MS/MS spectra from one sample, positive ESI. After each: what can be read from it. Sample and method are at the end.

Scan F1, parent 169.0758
115.0536 25 C9H7+ loss of C2H2N2
123.0920 3
140.0498 4 C10H6N+ loss of CH3N
142.0641 5 C10H8N+ loss of HCN
149.1058 3
169.0761 100 C11H9N2+ (precursor)
Identity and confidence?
Likely formula C11H8N2 ([M+H]+, ion C11H9N2+). (p = 0.97). RT 180 s.
Candidates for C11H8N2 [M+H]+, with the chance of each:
  Norharman, c1ccc2c(c1)[nH]c1cnccc12 (0.32)
  Carboline, c1ccc2c(c1)[nH]c1ncccc12 (0.11)
  other (0.57)

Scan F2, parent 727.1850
163.0382 3
177.0551 19 C10H9O3+
197.0416 6 C7H10NaO5+
215.0531 5 C7H12NaO6+
373.0891 5 C17H18NaO8+
391.1008 100
392.1062 15
599.1311 2
What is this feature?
Likely formula C33H36O17 ([M+Na]+, ion C33H36NaO17+). Likely class: Organooxygen compounds. (p = 0.93). RT 200 s.
Candidates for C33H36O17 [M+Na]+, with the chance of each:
  COc1cc(C=CC(=O)OC2CC(O)(C(=O)OC3(C(=O)O)CC(O)C(O)C(OC(=O)C=Cc4ccc(O)c(O)c4)C3)CC(O)C2O)ccc1O (in silico) (0.13)
  COc1cc(C=CC(=O)OC2CC(OC(=O)C3(O)CC(O)C(O)C(OC(=O)C=Cc4ccc(O)c(O)c4)C3)(C(=O)O)CC(O)C2O)ccc1O (in silico) (0.04)
  other (0.83)

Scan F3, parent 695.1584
163.0383 23 C9H7O3+
164.0403 2
273.0284 2
319.0800 5
337.0934 6
356.0662 6
359.0746 100
360.0774 22
361.0797 3
365.0683 5 C11H18NaO12+
374.0769 4
377.0815 5 C25H13O4+
393.0515 3
411.0577 5
Annotation?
Composition C32H32NaO16+; not identified further. (p = 0.95). RT 202 s.

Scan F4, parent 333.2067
105.0715 9
117.0700 14 C9H9+
129.0699 8 C10H9+
131.0862 19 C10H11+
133.0966 8
141.0706 16 C11H9+ loss of C9H20O4
143.0845 15 C11H11+ loss of C9H18O4
145.0237 7
145.1023 8
147.1176 9 C11H15+ loss of C9H14O4
155.0861 29 C12H11+ loss of C8H18O4
156.0919 9
157.1006 24 C12H13+ loss of C8H16O4
163.0383 18 C9H7O3+ loss of C11H22O
169.1028 13
181.1006 7 C14H13+ loss of C6H16O4
183.1178 12
195.1162 22
197.1316 68 C15H17+ loss of C5H12O4
198.1363 13
209.1328 29
211.1478 100 C16H19+ loss of C4H10O4
212.1531 14
223.1478 7 C17H19+ loss of C3H10O4
237.0107 8
241.1211 12
243.1371 12 C16H19O2+ loss of C4H10O2
251.1789 41 C19H23+ loss of CH6O4
255.1358 17
257.1523 13 C17H21O2+ loss of C3H8O2
269.1524 7 C18H21O2+ loss of C2H8O2
269.1902 21 C19H25O+ loss of CH2O2 + H2O
270.1937 11
273.0262 11
297.1834 13 C20H25O2+ loss of 2 H2O
315.1920 9
What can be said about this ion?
Likely formula C20H28O4 ([M+H]+, ion C20H29O4+). (p = 0.95). RT 274 s.
Candidates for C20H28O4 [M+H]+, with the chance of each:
  CC(C)(O)c1ccc2c(c1)C(O)CC1C(C)(C(=O)O)CCCC21C (0.15)
  CC(C)(O)c1ccc2c(c1)CCC1C(C)(C(=O)O)CCC(O)C21C (0.07)
  1beta,7beta-Dihydroxydehydroabietic acid, CC(C)c1ccc2c(c1)C(O)CC1C(C)(C(=O)O)CCC(O)C21C (0.04)
  other (0.74)

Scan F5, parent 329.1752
119.0849 6 C9H11+
123.0441 16 C7H7O2+
129.0711 5
131.0844 9
137.0596 38 C8H9O2+ loss of C12H16O2
143.0846 7 C11H11+ loss of C9H14O4
145.0637 5 C10H9O+ loss of C10H16O3
145.0999 8
147.0436 11 C9H7O2+ loss of C11H18O2
147.0797 7 C10H11O+ loss of C10H14O3
157.1024 6
161.0603 10 C10H9O2+ loss of C10H16O2
169.1024 5
199.0769 5
201.0913 5 C13H13O2+ loss of C7H12O2
213.0896 10
215.1064 5 C14H15O2+ loss of C6H10O2
223.1101 7
225.1255 5
233.0961 7 C17H13O+ loss of C3H12O3
235.1108 11 C17H15O+ loss of C3H10O3
237.1274 15 C17H17O+ loss of C3H8O3
249.1275 13 C18H17O+ loss of C2H8O3
250.1326 6
251.1061 9 C17H15O2+ loss of C3H10O2
251.1435 8 C18H19O+ loss of C2H6O3
253.1205 8
255.1371 6 C17H19O2+ loss of C3H6O2
265.1225 10 C18H17O2+ loss of C2H8O2
267.1398 11
269.1538 6 C18H21O2+ loss of C2H4O2
275.1454 7
293.1529 20 C20H21O2+ loss of 2 H2O
294.1588 5
311.1649 8 C20H23O3+ loss of H2O
329.1752 100 C20H25O4+ (precursor)
Annotation?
Composition C20H25O4+; not identified further. (p = 0.99). RT 286 s.

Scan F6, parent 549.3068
85.0280 6 C4H5O2+
85.0647 10 C5H9O+
97.0276 8 C5H5O2+
103.0757 8 C5H11O2+
105.0741 4
109.0277 10 C6H5O2+
121.1015 3
127.0392 23 C6H7O3+
131.0842 6
145.0509 12
145.0991 8
146.0507 3
147.1168 4
157.0991 3
159.1217 3
177.0900 8 C11H13O2+
183.1181 4
191.1051 5
195.1182 4
211.1476 16 C16H19+
212.1504 6
229.1075 35 C11H17O5+
230.1180 7
239.1463 8
239.1786 10 C18H23+
242.2000 3
247.1183 100 C11H19O6+
248.1209 18
257.1552 7
267.1745 8 C19H23O+
285.1862 43
286.1887 9
347.2016 4
357.2018 4
393.2079 3
547.2733 3
Identity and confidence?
Composition C30H45O9+; not identified further. Likely class: Prenol lipids. (p = 0.98). RT 301 s.
Candidates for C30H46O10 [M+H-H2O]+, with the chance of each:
  C=C1C2CCC3C4(C)CC(OC5OC(CO)C(O)C(O)C5OC(=O)CC(C)C)CC(C(=O)O)C4CCC3(C2)C1O (0.08)
  C=C1C2CCC3C4(C)CC(OC5OC(COC(=O)CC(C)C)C(O)C(O)C5O)CC(C(=O)O)C4CCC3(C2)C1O (0.06)
  other (0.86)

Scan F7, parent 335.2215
93.0699 17 C7H9+
105.0694 24 C8H9+
107.0847 17 C8H11+
109.1012 10 C8H13+
117.0686 9
119.0859 25 C9H11+
121.1001 14 C9H13+
131.0822 15
133.0987 14
135.1166 19 C10H15+
143.0841 16
145.1024 39
147.1180 25
155.0869 19
157.1010 14 C12H13+ loss of C8H18O4
159.1167 38 C12H15+ loss of C8H16O4
161.1325 13 C12H17+ loss of C8H14O4
163.1116 13 C11H15O+ loss of C9H16O3
169.0991 12
171.1188 16
173.1312 30
183.1186 9
185.1322 11 C14H17+ loss of C6H14O4
197.1321 31
198.1383 10
199.1508 9
211.1491 22
213.1620 10
219.1369 10 C14H19O2+ loss of C6H12O2
225.1661 10
253.1960 100 C19H25+ loss of CH6O4
254.1972 17
271.2044 38 C19H27O+ loss of CH2O2 + H2O
281.1897 10 C20H25O+ loss of 3 H2O
299.2009 51 C20H27O2+ loss of 2 H2O
300.2057 20
Identity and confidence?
Likely formula C20H30O4 ([M+H]+, ion C20H31O4+). (p = 0.90). RT 303 s.

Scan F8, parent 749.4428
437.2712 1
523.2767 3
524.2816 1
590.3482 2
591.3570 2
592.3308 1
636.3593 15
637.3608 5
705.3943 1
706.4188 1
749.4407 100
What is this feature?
No annotation. RT 363 s.

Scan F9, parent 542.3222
86.0962 3
104.1069 27 C5H14NO+
146.9822 27 C2H5NaO4P+
337.2759 12 C24H35N+•
338.2816 5
483.2475 100 C23H41NaO7P+ loss of C3H9N
484.2521 25
485.2580 4
542.3204 16 C26H50NNaO7P+ (precursor)
Which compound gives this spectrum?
Likely formula C26H50NO7P ([M+Na]+, ion C26H50NNaO7P+). Likely class: Glycerophospholipids. (p = 0.99). RT 408 s.

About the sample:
Source given for the study: food metagenome
Acquired on: maXis
Extract: ethanol
Material: coffee
Method: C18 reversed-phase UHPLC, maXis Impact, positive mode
Title: Sytem wide MS class 2018 FoodOmics - Full
